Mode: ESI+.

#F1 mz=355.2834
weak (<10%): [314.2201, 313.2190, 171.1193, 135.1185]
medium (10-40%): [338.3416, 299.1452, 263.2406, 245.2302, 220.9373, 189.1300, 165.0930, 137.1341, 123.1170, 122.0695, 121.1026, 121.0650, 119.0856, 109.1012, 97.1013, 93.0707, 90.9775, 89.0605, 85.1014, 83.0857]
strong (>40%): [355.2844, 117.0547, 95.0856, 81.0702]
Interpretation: Composition C21H39O4+; not identified further. Estimated probability 0.99. Observed at 6.5 min.
Peak formulas, by exact mass: 81.0702 = C6H9+ | 83.0857 = C6H11+ | 85.1014 = C6H13+ | 93.0707 = C7H9+ | 95.0856 = C7H11+ | 97.1013 = C7H13+ | 109.1012 = C8H13+ | 117.0547 = C5H9O3+ | 119.0856 = C9H11+ | 121.0650 = C8H9O+ | 355.2844 = C21H39O4+ precursor

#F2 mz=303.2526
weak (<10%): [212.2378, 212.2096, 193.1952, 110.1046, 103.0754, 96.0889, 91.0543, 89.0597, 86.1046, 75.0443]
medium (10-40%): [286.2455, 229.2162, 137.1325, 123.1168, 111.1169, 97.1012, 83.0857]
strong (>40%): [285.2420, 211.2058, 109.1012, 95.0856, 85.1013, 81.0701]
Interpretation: Level 3: C17H34O4 | [M+H]+ | MG 14:0 or isomer. Branching and the place of the chain on the backbone are not determined. (monoacylglycerol). Observed at 6.5 min.
Peak formulas, by exact mass: 75.0443 = C3H7O2+ | 81.0701 = C6H9+ | 83.0857 = C6H11+ | 85.1013 = C6H13+ | 95.0856 = C7H11+ | 97.1012 = C7H13+ | 109.1012 = C8H13+ | 111.1169 = C8H15+ | 137.1325 = C10H17+ | 193.1952 = C14H25+ | 211.2058 = C14H27O+ | 229.2162 = C14H29O2+ | 285.2420 = C17H33O3+

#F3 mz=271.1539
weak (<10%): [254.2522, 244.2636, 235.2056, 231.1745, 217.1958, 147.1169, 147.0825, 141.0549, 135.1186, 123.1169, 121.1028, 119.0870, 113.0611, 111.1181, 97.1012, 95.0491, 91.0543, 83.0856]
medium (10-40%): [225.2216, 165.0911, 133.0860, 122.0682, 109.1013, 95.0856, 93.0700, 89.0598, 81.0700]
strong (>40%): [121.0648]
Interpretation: C14H23O5+; most likely C14H22O5 as [M+H]+. No structure assigned. Class: Phenol ethers. Estimated probability 0.94. Observed at 6.5 min.
Peak formulas, by exact mass: 81.0700 = C6H9+ | 83.0856 = C6H11+ | 89.0598 = C4H9O2+ | 91.0543 = C7H7+ | 93.0700 = C7H9+ | 95.0491 = C6H7O+ | 95.0856 = C7H11+ | 97.1012 = C7H13+ | 109.1013 = C8H13+ | 121.0648 = C8H9O+ | 133.0860 = C6H13O3+ | 141.0549 = C7H9O3+ | 147.1169 = C11H15+ | 165.0911 = C10H13O2+
Structure candidates for C14H22O5 [M+H]+, most likely first: 2-[2-[2-(2-phenoxyethoxy)ethoxy]ethoxy]ethanol, OCCOCCOCCOCCOc1ccccc1 0.44 | not listed 0.56

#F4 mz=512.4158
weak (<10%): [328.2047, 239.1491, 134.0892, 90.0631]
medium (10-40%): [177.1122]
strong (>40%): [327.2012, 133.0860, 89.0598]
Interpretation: C26H58NO8+; most likely C26H54O8 as [M+NH4]+. No structure assigned. Class: Organooxygen compounds. Estimated probability 0.96. Observed at 6.5 min.
Peak formulas, by exact mass: 89.0598 = C4H9O2+ | 133.0860 = C6H13O3+ | 177.1122 = C8H17O4+ | 239.1491 = C10H23O6+ | 327.2012 = C14H31O8+
Structure candidates for C26H54O8 [M+NH4]+, most likely first: Dodecylheptaglycol, CCCCCCCCCCCCOCCOCCOCCOCCOCCOCCOCCO 0.30 | CCCCCCCCCCC(C)OCCOCCOCCOCCOCCOCCOCCO (in silico) 0.05 | not listed 0.65

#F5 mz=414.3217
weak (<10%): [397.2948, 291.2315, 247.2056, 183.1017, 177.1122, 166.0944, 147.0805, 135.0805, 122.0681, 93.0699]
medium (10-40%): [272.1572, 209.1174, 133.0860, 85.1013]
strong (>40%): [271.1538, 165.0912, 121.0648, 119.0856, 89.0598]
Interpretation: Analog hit: MG 18:3 | [M+NH4]+ | delta +44.0262 | +C2H4O. Formula C23H40O5, [M+NH4]+. The formula is firmer than the structure. Observed at 6.5 min.
Peak formulas, by exact mass: 85.1013 = C6H13+ | 93.0699 = C7H9+ | 121.0648 = C8H9O+ | 147.0805 = C10H11O+ | 165.0912 = C10H13O2+ | 183.1017 = C10H15O3+ | 209.1174 = C12H17O3+ | 271.1538 = C14H23O5+

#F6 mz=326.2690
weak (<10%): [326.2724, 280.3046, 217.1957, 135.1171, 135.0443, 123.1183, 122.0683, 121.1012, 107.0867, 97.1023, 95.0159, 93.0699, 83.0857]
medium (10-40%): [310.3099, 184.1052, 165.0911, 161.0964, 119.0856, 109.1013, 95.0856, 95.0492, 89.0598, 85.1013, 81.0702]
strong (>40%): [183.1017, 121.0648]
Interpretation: Composition C19H36NO3+; not identified further. This ion alone may not settle the call. Estimated probability 0.93. Observed at 6.5 min.
Peak formulas, by exact mass: 81.0702 = C6H9+ | 83.0857 = C6H11+ | 85.1013 = C6H13+ | 93.0699 = C7H9+ | 95.0492 = C6H7O+ | 95.0856 = C7H11+ | 109.1013 = C8H13+ | 119.0856 = C9H11+ | 121.0648 = C8H9O+ | 135.0443 = C8H7O2+ | 161.0964 = C11H13O+ | 165.0911 = C10H13O2+ | 183.1017 = C10H15O3+ | 217.1957 = C16H25+ | 326.2724 = C19H36NO3+ precursor

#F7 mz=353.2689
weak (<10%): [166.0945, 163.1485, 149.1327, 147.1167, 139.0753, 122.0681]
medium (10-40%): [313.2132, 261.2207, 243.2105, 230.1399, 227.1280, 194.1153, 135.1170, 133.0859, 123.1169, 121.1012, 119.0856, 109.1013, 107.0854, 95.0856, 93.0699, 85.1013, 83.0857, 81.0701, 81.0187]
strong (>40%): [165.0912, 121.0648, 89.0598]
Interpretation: C21H37O4+; most likely C21H36O4 as [M+H]+. No structure assigned. Estimated probability 0.97. Observed at 6.5 min.
Peak formulas, by exact mass: 81.0187 = CH5O4+ | 81.0701 = C6H9+ | 83.0857 = C6H11+ | 85.1013 = C6H13+ | 93.0699 = C7H9+ | 95.0856 = C7H11+ | 107.0854 = C8H11+ | 109.1013 = C8H13+ | 119.0856 = C9H11+ | 121.0648 = C8H9O+ | 139.0753 = C8H11O2+ | 147.1167 = C11H15+ | 149.1327 = C11H17+ | 163.1485 = C12H19+ | 165.0912 = C10H13O2+ | 227.1280 = C12H19O4+ | 243.2105 = C18H27+ | 261.2207 = C18H29O+
Structure candidates for C21H36O4 [M+H]+, most likely first: 2-[2-[2-(4-nonylphenoxy)ethoxy]ethoxy]ethanol, CCCCCCCCCc1ccc(OCCOCCOCCO)cc1 0.20 | not listed 0.80

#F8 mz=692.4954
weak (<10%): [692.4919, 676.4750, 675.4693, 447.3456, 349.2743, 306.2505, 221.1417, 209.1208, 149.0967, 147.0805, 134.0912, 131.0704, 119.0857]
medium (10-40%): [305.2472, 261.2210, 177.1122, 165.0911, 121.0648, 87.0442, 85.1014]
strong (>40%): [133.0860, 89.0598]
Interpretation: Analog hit: Nonoxynol-9 | CCCCCCCCCc1ccc(OCCOCCOCCOCCOCCOCCOCCOCCOCCO)cc1 | [M+NH4]+ | delta +58.0419 | +C3H6O. Likely C36H66O11, observed as [M+NH4]+. The scaffold is a hypothesis. Observed at 6.6 min.
Peak formulas, by exact mass: 85.1014 = C6H13+ | 87.0442 = C4H7O2+ | 89.0598 = C4H9O2+ | 119.0857 = C9H11+ | 121.0648 = C8H9O+ | 131.0704 = C6H11O3+ | 133.0860 = C6H13O3+ | 147.0805 = C10H11O+ | 149.0967 = C10H13O+ | 165.0911 = C10H13O2+ | 177.1122 = C8H17O4+ | 305.2472 = C20H33O2+ | 349.2743 = C22H37O3+ | 675.4693 = C36H67O11+ | 692.4919 = C36H70NO11+ precursor

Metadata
The study covers: Homo sapiens, Propionibacterium acnes
MS platform: Q Exactive
Preparation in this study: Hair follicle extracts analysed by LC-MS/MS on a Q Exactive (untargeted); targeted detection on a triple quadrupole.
Material: hair follicle extract
Dataset: hair follicles propimycin detection
